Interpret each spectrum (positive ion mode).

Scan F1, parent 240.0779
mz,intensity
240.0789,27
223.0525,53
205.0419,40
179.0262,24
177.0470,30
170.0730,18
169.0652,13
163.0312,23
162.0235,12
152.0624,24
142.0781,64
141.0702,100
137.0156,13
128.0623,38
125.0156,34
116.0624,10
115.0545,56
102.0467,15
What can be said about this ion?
Ion formula C12H15ClNO2+; adduct and structure open. Class: Benzene and substituted derivatives. Retention time: 1.1 min. CE 53.
Assigned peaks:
- 102.0467 C8H6+•
- 115.0545 C9H7+
- 116.0624 C9H8+•
- 125.0156 C7H6Cl+
- 128.0623 C10H8+•
- 137.0156 C8H6Cl+
- 141.0702 C11H9+ (loss of CH6ClNO2)
- 142.0781 C11H10+•
- 152.0624 C12H8+•
- 162.0235 C10H7Cl+•
- 163.0312 C10H8Cl+ (loss of C2H7NO2)
- 169.0652 C9H12ClN+•
- 170.0730 C9H13ClN+ (loss of C3H2O2)
- 177.0470 C11H10Cl+ (loss of CH5NO2)
- 179.0262 C10H8ClO+ (loss of C2H7NO)
- 205.0419 C12H10ClO+ (loss of H2O + NH3)
- 223.0525 C12H12ClO2+ (loss of NH3)
- 240.0789 C12H15ClNO2+ precursor

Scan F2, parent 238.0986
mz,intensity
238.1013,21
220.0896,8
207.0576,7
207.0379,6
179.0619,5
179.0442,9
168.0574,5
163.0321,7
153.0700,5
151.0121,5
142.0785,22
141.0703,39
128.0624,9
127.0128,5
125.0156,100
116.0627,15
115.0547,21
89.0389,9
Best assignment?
Ion formula C13H17ClNO+; adduct and structure open. Class: Benzene and substituted derivatives. Retention time: 1.2 min. CE 53.
Assigned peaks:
- 89.0389 C7H5+
- 115.0547 C9H7+
- 116.0627 C9H8+•
- 125.0156 C7H6Cl+
- 141.0703 C11H9+ (loss of C2H8ClNO)
- 142.0785 C11H10+•
- 163.0321 C10H8Cl+ (loss of C3H9NO)
- 168.0574 C9H11ClN+ (loss of C4H6O)
- 179.0619 C11H12Cl+ (loss of C2H5NO)
- 207.0576 C12H12ClO+ (loss of CH5N)
- 220.0896 C13H15ClN+ (loss of H2O)
- 238.1013 C13H17ClNO+ precursor

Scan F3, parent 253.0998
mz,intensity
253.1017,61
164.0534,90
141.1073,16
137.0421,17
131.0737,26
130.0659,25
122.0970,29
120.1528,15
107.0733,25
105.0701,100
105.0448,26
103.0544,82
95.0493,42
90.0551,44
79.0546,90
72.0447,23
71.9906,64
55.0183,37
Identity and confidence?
Ion formula probably C12H17N2O2S+. Retention time: 1.3 min. CE 53.
Assigned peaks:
- 55.0183 C3H3O+
- 71.9906 C2H2NS+
- 72.0447 C3H6NO+
- 79.0546 C6H7+
- 90.0551 C3H8NO2+
- 95.0493 C6H7O+
- 103.0544 C8H7+
- 105.0448 C6H5N2+
- 105.0701 C8H9+
- 122.0970 C8H12N+
- 130.0659 C9H8N+
- 131.0737 C9H9N+•
- 137.0421 C8H9S+
- 164.0534 C9H10NS+ (loss of C3H7NO2)
- 253.1017 C12H17N2O2S+ precursor

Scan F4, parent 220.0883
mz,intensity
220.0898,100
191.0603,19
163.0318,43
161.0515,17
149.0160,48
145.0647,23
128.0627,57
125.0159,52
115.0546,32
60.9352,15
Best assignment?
Ion formula C13H15ClN+; adduct and structure open. Class: Benzene and substituted derivatives. Retention time: 1.3 min. CE 53.
Structure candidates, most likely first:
- Ketamine, CNC1(c2ccccc2Cl)CCCCC1=O as [M+H-H2O]+, p=0.30
- 3-(4-chlorophenyl)-1-azabicyclo[2.2.2]oct-2-ene, Clc1ccc(C2=CN3CCC2CC3)cc1 as [M+H]+, p=0.04
- not listed, p=0.66
Assigned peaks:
- 115.0546 C9H7+
- 125.0159 C7H6Cl+ (loss of C6H9N)
- 128.0627 C10H8+•
- 149.0160 C9H6Cl+ (loss of C4H9N)
- 163.0318 C10H8Cl+ (loss of C3H7N)
- 220.0898 C13H15ClN+ precursor

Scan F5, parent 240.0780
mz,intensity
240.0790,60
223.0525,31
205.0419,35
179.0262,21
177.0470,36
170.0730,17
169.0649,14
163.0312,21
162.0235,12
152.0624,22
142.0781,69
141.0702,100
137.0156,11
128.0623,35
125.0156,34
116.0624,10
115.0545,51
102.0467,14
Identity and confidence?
Ion formula C12H15ClNO2+; adduct and structure open. Class: Benzene and substituted derivatives. Retention time: 1.5 min. CE 53.
Assigned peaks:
- 102.0467 C8H6+•
- 115.0545 C9H7+
- 116.0624 C9H8+•
- 125.0156 C7H6Cl+
- 128.0623 C10H8+•
- 137.0156 C8H6Cl+
- 141.0702 C11H9+ (loss of CH6ClNO2)
- 142.0781 C11H10+•
- 152.0624 C12H8+•
- 162.0235 C10H7Cl+•
- 163.0312 C10H8Cl+ (loss of C2H7NO2)
- 169.0649 C9H12ClN+•
- 170.0730 C9H13ClN+ (loss of C3H2O2)
- 177.0470 C11H10Cl+ (loss of CH5NO2)
- 179.0262 C10H8ClO+ (loss of C2H7NO)
- 205.0419 C12H10ClO+ (loss of H2O + NH3)
- 223.0525 C12H12ClO2+ (loss of NH3)
- 240.0790 C12H15ClNO2+ precursor

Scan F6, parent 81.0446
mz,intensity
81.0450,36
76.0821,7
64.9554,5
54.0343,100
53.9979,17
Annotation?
C4H5N2+; most likely C4H4N2 as [M+H]+. No structure assigned. Retention time: 1.5 min. CE 53.
Structure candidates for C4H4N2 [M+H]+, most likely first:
- Pyrimidine, c1cncnc1, p=0.41
- Pyrazine, c1cnccn1, p=0.27
- Pyridazine, c1ccnnc1, p=0.11
- not listed, p=0.21
Assigned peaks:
- 54.0343 C3H4N+ (loss of HCN)
- 81.0450 C4H5N2+ precursor

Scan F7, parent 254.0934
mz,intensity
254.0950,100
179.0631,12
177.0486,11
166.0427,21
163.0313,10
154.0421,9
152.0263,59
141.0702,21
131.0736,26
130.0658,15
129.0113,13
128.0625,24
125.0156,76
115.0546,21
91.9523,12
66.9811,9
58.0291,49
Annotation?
C13H17ClNO2+; most likely C13H16ClNO2 as [M+H]+. No structure assigned. Retention time: 1.5 min. CE 53.
Structure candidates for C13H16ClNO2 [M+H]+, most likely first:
- Cyclohexanone, 2-(2-chlorophenyl)-6-hydroxy-2-(methylamino), CNC1(c2ccccc2Cl)CCCC(O)C1=O, p=0.12
- not listed, p=0.88
Assigned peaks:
- 58.0291 C2H4NO+
- 115.0546 C9H7+
- 125.0156 C7H6Cl+
- 128.0625 C10H8+•
- 129.0113 C6H6ClO+
- 130.0658 C9H8N+
- 131.0736 C9H9N+•
- 141.0702 C11H9+
- 152.0263 C8H7ClN+
- 154.0421 C8H9ClN+
- 163.0313 C10H8Cl+ (loss of C3H9NO2)
- 166.0427 C9H9ClN+ (loss of C4H8O2)
- 179.0631 C11H12Cl+ (loss of C2H5NO2)
- 254.0950 C13H17ClNO2+ precursor

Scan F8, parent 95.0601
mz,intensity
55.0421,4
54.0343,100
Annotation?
Ion formula C5H7N2+; adduct and structure open. Retention time: 1.6 min. CE 53.
Assigned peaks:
- 54.0343 C3H4N+ (loss of C2H3N)

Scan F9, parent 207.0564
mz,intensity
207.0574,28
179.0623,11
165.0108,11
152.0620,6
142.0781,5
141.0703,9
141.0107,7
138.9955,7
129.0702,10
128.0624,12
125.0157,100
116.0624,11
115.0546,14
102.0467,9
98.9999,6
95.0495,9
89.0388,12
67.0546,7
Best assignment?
Ion formula C12H12ClO+; adduct and structure open. Retention time: 1.7 min. CE 53.
Structure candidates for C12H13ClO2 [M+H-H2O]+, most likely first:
- 2-(2-chlorophenyl)-2-hydroxycyclohexan-1-one, O=C1CCCCC1(O)c1ccccc1Cl, p=0.15
- not listed, p=0.85
Assigned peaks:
- 67.0546 C5H7+
- 89.0388 C7H5+
- 95.0495 C6H7O+
- 98.9999 C5H4Cl+
- 115.0546 C9H7+ (loss of C3H5ClO)
- 116.0624 C9H8+•
- 125.0157 C7H6Cl+ (loss of C5H6O)
- 128.0624 C10H8+•
- 129.0702 C10H9+ (loss of C2H3ClO)
- 138.9955 C7H4ClO+ (loss of C5H8)
- 141.0107 C7H6ClO+ (loss of C5H6)
- 141.0703 C11H9+ (loss of CH3ClO)
- 165.0108 C9H6ClO+ (loss of C3H6)
- 179.0623 C11H12Cl+ (loss of CO)
- 207.0574 C12H12ClO+ precursor

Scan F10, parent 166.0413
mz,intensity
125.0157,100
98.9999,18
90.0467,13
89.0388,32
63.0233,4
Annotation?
Ion formula C9H9ClN+; adduct and structure open. Class: Benzene and substituted derivatives. Retention time: 1.7 min. CE 53.
Assigned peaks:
- 63.0233 C5H3+
- 89.0388 C7H5+ (loss of C2H4ClN)
- 90.0467 C7H6+•
- 98.9999 C5H4Cl+ (loss of C4H5N)
- 125.0157 C7H6Cl+ (loss of C2H3N)

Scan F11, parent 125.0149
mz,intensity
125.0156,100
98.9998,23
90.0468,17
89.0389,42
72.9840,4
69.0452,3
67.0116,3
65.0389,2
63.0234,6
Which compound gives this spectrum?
Ion formula C7H6Cl+; adduct and structure open. Retention time: 1.7 min. CE 53.
Assigned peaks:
- 63.0234 C5H3+ (loss of C2H3Cl)
- 65.0389 C5H5+ (loss of C2HCl)
- 72.9840 C3H2Cl+ (loss of C4H4)
- 89.0389 C7H5+ (loss of HCl)
- 90.0468 C7H6+•
- 98.9998 C5H4Cl+ (loss of C2H2)
- 125.0156 C7H6Cl+ precursor

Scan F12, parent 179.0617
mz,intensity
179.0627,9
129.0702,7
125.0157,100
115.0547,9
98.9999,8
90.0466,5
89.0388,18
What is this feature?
Ion formula C11H12Cl+; adduct and structure open. Class: Benzene and substituted derivatives. Possibly formed in the source. Retention time: 1.7 min. CE 53.
Assigned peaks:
- 89.0388 C7H5+ (loss of C4H7Cl)
- 98.9999 C5H4Cl+ (loss of C6H8)
- 115.0547 C9H7+ (loss of C2H5Cl)
- 125.0157 C7H6Cl+ (loss of C4H6)
- 129.0702 C10H9+ (loss of CH3Cl)
- 179.0627 C11H12Cl+ precursor

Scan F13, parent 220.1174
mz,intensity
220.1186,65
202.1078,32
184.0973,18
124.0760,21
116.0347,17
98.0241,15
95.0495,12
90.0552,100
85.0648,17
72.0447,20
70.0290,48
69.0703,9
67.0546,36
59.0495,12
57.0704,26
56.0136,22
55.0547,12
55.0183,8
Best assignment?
pantothenic acid, C9H17NO5, [M+H]+, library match (level 2). SMILES C(CN=C(O)C(O)C(C)(C)CO)C(=O)O. (Organic oxygen compounds > Organooxygen compounds). Retention time: 1.7 min. CE 53.
Assigned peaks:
- 55.0183 C3H3O+
- 55.0547 C4H7+
- 56.0136 C2H2NO+
- 57.0704 C4H9+
- 59.0495 C3H7O+
- 67.0546 C5H7+
- 69.0703 C5H9+
- 70.0290 C3H4NO+
- 72.0447 C3H6NO+
- 85.0648 C5H9O+
- 90.0552 C3H8NO2+
- 95.0495 C6H7O+
- 98.0241 C4H4NO2+
- 116.0347 C4H6NO3+
- 124.0760 C7H10NO+ (loss of C2H8O4)
- 184.0973 C9H14NO3+ (loss of 2 H2O)
- 202.1078 C9H16NO4+ (loss of H2O)
- 220.1186 C9H18NO5+ precursor

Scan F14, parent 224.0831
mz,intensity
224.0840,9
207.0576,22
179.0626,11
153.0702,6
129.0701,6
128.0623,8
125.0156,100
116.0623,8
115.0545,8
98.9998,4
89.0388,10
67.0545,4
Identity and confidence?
Level 3: C12H14ClNO | [M+H]+ | Norketamine or isomer | NC1(c2ccccc2Cl)CCCCC1=O. Belongs to Benzenoids / Benzene and substituted derivatives. Retention time: 1.8 min. CE 53.
Assigned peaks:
- 67.0545 C5H7+
- 115.0545 C9H7+
- 125.0156 C7H6Cl+ (loss of C5H9NO)
- 129.0701 C10H9+ (loss of C2H6ClNO)
- 179.0626 C11H12Cl+ (loss of CH3NO)
- 207.0576 C12H12ClO+ (loss of NH3)
- 224.0840 C12H15ClNO+ precursor

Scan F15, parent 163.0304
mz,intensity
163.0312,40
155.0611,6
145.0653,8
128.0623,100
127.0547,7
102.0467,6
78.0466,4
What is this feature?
C10H8Cl+; most likely C10H7Cl as [M+H]+. No structure assigned. Retention time: 1.9 min. CE 53.
Structure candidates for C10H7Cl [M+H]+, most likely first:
- 1-Chloronaphthalene, Clc1cccc2ccccc12, p=0.30
- 2-Chloronaphthalene, Clc1ccc2ccccc2c1, p=0.10
- not listed, p=0.60
Assigned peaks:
- 127.0547 C10H7+ (loss of HCl)
- 128.0623 C10H8+•
- 163.0312 C10H8Cl+ precursor

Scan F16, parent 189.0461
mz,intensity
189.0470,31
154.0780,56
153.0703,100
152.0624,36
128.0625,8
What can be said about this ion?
Ion formula C12H10Cl+; adduct and structure open. Retention time: 1.9 min. CE 53.
Structure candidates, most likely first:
- 1-(8-chloronaphthalen-1-yl)ethanol, CC(O)c1cccc2cccc(Cl)c12 as [M+H-H2O]+, p=0.14
- Clc1ccc(-c2ccccc2)cc1 as [M+H]+, p=0.05
- not listed, p=0.81
Assigned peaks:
- 153.0703 C12H9+ (loss of HCl)
- 154.0780 C12H10+•
- 189.0470 C12H10Cl+ precursor

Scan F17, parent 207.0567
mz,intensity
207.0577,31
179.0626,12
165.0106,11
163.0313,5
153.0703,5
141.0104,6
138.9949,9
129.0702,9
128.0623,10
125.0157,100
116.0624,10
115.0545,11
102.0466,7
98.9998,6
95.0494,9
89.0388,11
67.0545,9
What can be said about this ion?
Ion formula C12H12ClO+; adduct and structure open. Retention time: 2.0 min. CE 53.
Assigned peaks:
- 67.0545 C5H7+
- 89.0388 C7H5+
- 95.0494 C6H7O+
- 98.9998 C5H4Cl+
- 115.0545 C9H7+ (loss of C3H5ClO)
- 125.0157 C7H6Cl+ (loss of C5H6O)
- 129.0702 C10H9+ (loss of C2H3ClO)
- 138.9949 C7H4ClO+ (loss of C5H8)
- 141.0104 C7H6ClO+ (loss of C5H6)
- 153.0703 C12H9+ (loss of H3ClO)
- 163.0313 C10H8Cl+ (loss of C2H4O)
- 165.0106 C9H6ClO+ (loss of C3H6)
- 179.0626 C11H12Cl+ (loss of CO)
- 207.0577 C12H12ClO+ precursor

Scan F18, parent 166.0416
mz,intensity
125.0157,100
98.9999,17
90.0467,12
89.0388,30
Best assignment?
Ion formula C9H9ClN+; adduct and structure open. Class: Benzene and substituted derivatives. Retention time: 2.1 min. CE 53.
Assigned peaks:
- 89.0388 C7H5+ (loss of C2H4ClN)
- 90.0467 C7H6+•
- 98.9999 C5H4Cl+ (loss of C4H5N)
- 125.0157 C7H6Cl+ (loss of C2H3N)

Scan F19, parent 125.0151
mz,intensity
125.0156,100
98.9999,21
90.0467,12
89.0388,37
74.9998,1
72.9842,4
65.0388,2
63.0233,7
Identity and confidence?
Ion formula C7H6Cl+; adduct and structure open. Retention time: 2.1 min. CE 53.
Assigned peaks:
- 63.0233 C5H3+ (loss of C2H3Cl)
- 65.0388 C5H5+ (loss of C2HCl)
- 72.9842 C3H2Cl+ (loss of C4H4)
- 74.9998 C3H4Cl+ (loss of C4H2)
- 89.0388 C7H5+ (loss of HCl)
- 90.0467 C7H6+•
- 98.9999 C5H4Cl+ (loss of C2H2)
- 125.0156 C7H6Cl+ precursor

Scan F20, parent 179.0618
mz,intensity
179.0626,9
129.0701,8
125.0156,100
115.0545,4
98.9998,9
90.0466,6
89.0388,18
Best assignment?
Ion formula C11H12Cl+; adduct and structure open. Class: Benzene and substituted derivatives. Possibly formed in the source. Retention time: 2.1 min. CE 53.
Assigned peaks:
- 89.0388 C7H5+ (loss of C4H7Cl)
- 98.9998 C5H4Cl+ (loss of C6H8)
- 115.0545 C9H7+ (loss of C2H5Cl)
- 125.0156 C7H6Cl+ (loss of C4H6)
- 129.0701 C10H9+ (loss of CH3Cl)
- 179.0626 C11H12Cl+ precursor

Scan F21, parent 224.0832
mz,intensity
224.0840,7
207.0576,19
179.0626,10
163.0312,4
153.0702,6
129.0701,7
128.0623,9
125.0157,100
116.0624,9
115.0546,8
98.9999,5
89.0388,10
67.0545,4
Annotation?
Level 3: C12H14ClNO | [M+H]+ | Norketamine or isomer | NC1(c2ccccc2Cl)CCCCC1=O. Belongs to Benzene and substituted derivatives. Retention time: 2.2 min. CE 53.
Assigned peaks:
- 67.0545 C5H7+
- 115.0546 C9H7+
- 125.0157 C7H6Cl+ (loss of C5H9NO)
- 129.0701 C10H9+ (loss of C2H6ClNO)
- 163.0312 C10H8Cl+ (loss of C2H7NO)
- 179.0626 C11H12Cl+ (loss of CH3NO)
- 207.0576 C12H12ClO+ (loss of NH3)
- 224.0840 C12H15ClNO+ precursor

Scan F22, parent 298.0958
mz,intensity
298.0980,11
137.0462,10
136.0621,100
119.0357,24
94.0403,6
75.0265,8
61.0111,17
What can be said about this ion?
Putatively 5'-methylthioadenosine (C11H15N5O3S, [M+H]+): CSCC1OC(n2cnc3c(N)ncnc32)C(O)C1O. Compound class: Nucleosides, nucleotides, and analogues / 5-deoxyribonucleosides. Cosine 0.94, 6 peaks. Retention time: 2.2 min. CE 53.
Assigned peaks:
- 61.0111 C2H5S+
- 75.0265 C3H7S+
- 94.0403 C4H4N3+
- 119.0357 C5H3N4+
- 136.0621 C5H6N5+ protonated adenine
- 137.0462 C5H5N4O+
- 298.0980 C11H16N5O3S+ precursor

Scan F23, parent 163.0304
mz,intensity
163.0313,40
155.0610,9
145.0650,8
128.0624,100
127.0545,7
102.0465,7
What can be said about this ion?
C10H8Cl+; most likely C10H7Cl as [M+H]+. No structure assigned. Retention time: 2.3 min. CE 53.
Structure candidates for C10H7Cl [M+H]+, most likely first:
- 1-Chloronaphthalene, Clc1cccc2ccccc12, p=0.30
- 2-Chloronaphthalene, Clc1ccc2ccccc2c1, p=0.10
- not listed, p=0.60
Assigned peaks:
- 127.0545 C10H7+ (loss of HCl)
- 128.0624 C10H8+•
- 163.0313 C10H8Cl+ precursor

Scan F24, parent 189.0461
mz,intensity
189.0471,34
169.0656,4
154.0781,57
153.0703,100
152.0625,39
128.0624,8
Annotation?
Ion formula C12H10Cl+; adduct and structure open. Retention time: 2.3 min. CE 53.
Structure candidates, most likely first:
- 1-(8-chloronaphthalen-1-yl)ethanol, CC(O)c1cccc2cccc(Cl)c12 as [M+H-H2O]+, p=0.14
- Clc1ccc(-c2ccccc2)cc1 as [M+H]+, p=0.05
- not listed, p=0.81
Assigned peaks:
- 153.0703 C12H9+ (loss of HCl)
- 154.0781 C12H10+•
- 189.0471 C12H10Cl+ precursor

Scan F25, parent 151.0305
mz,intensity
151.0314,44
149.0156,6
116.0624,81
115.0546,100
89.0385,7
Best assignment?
Ion formula C9H8Cl+; adduct and structure open. Retention time: 3.1 min. CE 53.
Assigned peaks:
- 89.0385 C7H5+ (loss of C2H3Cl)
- 115.0546 C9H7+ (loss of HCl)
- 116.0624 C9H8+•
- 151.0314 C9H8Cl+ precursor

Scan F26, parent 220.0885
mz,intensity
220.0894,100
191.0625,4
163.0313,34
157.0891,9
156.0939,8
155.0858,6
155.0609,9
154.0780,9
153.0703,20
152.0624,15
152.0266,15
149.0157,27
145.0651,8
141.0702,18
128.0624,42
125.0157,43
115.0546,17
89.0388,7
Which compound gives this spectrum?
Ion formula C13H15ClN+; adduct and structure open. Class: Benzene and substituted derivatives. Retention time: 3.3 min. CE 53.
Assigned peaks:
- 89.0388 C7H5+
- 115.0546 C9H7+
- 125.0157 C7H6Cl+ (loss of C6H9N)
- 128.0624 C10H8+•
- 141.0702 C11H9+ (loss of C2H6ClN)
- 149.0157 C9H6Cl+ (loss of C4H9N)
- 152.0266 C8H7ClN+ (loss of C5H8)
- 154.0780 C12H10+•
- 155.0858 C12H11+ (loss of CH4ClN)
- 156.0939 C12H12+•
- 157.0891 C11H11N+•
- 163.0313 C10H8Cl+ (loss of C3H7N)
- 191.0625 C12H12Cl+ (loss of CH3N)
- 220.0894 C13H15ClN+ precursor

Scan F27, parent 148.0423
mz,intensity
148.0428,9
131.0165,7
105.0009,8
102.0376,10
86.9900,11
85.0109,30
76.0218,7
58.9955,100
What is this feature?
Ion formula C5H10NO2S+; adduct and structure open. Class: Carboxylic acids and derivatives. Retention time: 3.7 min. CE 53.
Assigned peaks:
- 58.9955 C2H3S+ (loss of C3H7NO2)
- 76.0218 C2H6NS+ (loss of C3H4O2)
- 85.0109 C4H5S+ (loss of CH5NO2)
- 86.9900 C3H3OS+ (loss of C2H7NO)
- 102.0376 C4H8NS+ (loss of CH2O2)
- 105.0009 C3H5O2S+ (loss of C2H5N)
- 131.0165 C5H7O2S+ (loss of NH3)
- 148.0428 C5H10NO2S+ precursor

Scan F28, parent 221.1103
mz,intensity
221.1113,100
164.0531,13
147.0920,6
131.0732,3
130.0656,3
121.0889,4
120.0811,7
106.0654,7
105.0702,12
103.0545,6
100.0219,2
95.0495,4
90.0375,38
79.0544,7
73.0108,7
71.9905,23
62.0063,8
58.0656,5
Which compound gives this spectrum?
Neutral formula C12H16N2S ([M+H]+); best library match Xylazine, SMILES Cc1cccc(C)c1NC1=NCCCS1. Compound class: Benzenoids > Benzene and substituted derivatives. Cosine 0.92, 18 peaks. Retention time: 4.1 min. CE 53.
Assigned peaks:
- 58.0656 C3H8N+
- 62.0063 CH4NS+
- 71.9905 C2H2NS+
- 73.0108 C3H5S+
- 90.0375 C3H8NS+
- 100.0219 C4H6NS+
- 103.0545 C8H7+
- 105.0702 C8H9+
- 106.0654 C7H8N+
- 120.0811 C8H10N+
- 121.0889 C8H11N+•
- 130.0656 C9H8N+ (loss of C3H9NS)
- 147.0920 C9H11N2+ (loss of C3H6S)
- 164.0531 C9H10NS+ (loss of C3H7N)
- 221.1113 C12H17N2S+ precursor

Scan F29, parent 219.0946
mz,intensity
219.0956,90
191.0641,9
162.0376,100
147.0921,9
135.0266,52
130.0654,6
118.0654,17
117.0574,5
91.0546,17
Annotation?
C12H15N2S+; most likely C12H14N2S as [M+H]+. No structure assigned. Retention time: 4.1 min. CE 53.
Assigned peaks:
- 91.0546 C7H7+
- 118.0654 C8H8N+
- 130.0654 C9H8N+ (loss of C3H7NS)
- 135.0266 C8H7S+ (loss of C4H8N2)
- 147.0921 C9H11N2+ (loss of C3H4S)
- 162.0376 C9H8NS+ (loss of C3H7N)
- 191.0641 C10H11N2S+ (loss of C2H4)
- 219.0956 C12H15N2S+ precursor

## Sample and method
Species: Rattus norvegicus
Mass spectrometer: Thermo Q Exactive Orbitrap
Preparation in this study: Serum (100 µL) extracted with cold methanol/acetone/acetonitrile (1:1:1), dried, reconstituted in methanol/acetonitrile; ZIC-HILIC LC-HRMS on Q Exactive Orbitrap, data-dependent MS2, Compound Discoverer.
Health: control (group housed)
Treatment: vehicle (saline)
Time: 3 weeks treatment
Material: serum
This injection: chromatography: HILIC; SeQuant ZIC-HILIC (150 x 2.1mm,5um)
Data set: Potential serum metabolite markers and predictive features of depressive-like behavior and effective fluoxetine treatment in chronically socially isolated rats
